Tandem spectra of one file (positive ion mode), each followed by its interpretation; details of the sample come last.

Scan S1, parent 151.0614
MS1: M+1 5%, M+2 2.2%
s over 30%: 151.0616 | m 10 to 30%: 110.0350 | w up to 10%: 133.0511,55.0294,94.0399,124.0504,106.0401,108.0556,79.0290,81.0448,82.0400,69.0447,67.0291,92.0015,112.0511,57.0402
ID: Composition C6H7N4O+; not identified further. Likely class: Imidazopyrimidines. Retention 1769 s. Collision energy 53.
Fragment ions: m/z 55.0294 C2H3N2+; m/z 67.0291 C3H3N2+; m/z 69.0447 C3H5N2+; m/z 79.0290 C4H3N2+; m/z 81.0448 C4H5N2+; m/z 82.0400 C3H4N3+; m/z 92.0015 C4N2O+•; m/z 94.0399 C4H4N3+; m/z 106.0401 C5H4N3+; m/z 108.0556 C5H6N3+; m/z 110.0350 C4H4N3O+; m/z 112.0511 C4H6N3O+; m/z 124.0504 C5H6N3O+; m/z 133.0511 C6H5N4+; m/z 151.0616 precursor

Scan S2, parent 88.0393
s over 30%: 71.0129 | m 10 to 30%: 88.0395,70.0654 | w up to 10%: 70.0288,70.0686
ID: Composition C3H6NO2+; not identified further. Retention 1770 s. Collision energy 53.
Fragment ions: m/z 70.0288 C3H4NO+; m/z 71.0129 C3H3O2+; m/z 88.0395 precursor

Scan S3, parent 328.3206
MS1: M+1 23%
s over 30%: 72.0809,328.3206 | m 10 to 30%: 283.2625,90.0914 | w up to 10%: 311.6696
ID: C20H42NO2+; most likely C20H41NO2 as [M+H]+. No structure assigned. Likely class: Fatty Acyls. Retention 1773 s. Collision energy 53.
Fragment ions: m/z 72.0809 C4H10N+; m/z 90.0914 C4H12NO+; m/z 283.2625 C18H35O2+; m/z 328.3206 precursor
Candidates for C20H41NO2 [M+H]+, with the chance of each: 0.18 1-(dimethylamino)ethyl hexadecanoate, CCCCCCCCCCCCCCCC(=O)OC(C)N(C)C; 0.14 2-(dimethylamino)ethyl hexadecanoate, CCCCCCCCCCCCCCCC(=O)OCCN(C)C; 0.68 other

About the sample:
Instrument: Thermo Q Exactive Orbitrap
Run type: blank
Study: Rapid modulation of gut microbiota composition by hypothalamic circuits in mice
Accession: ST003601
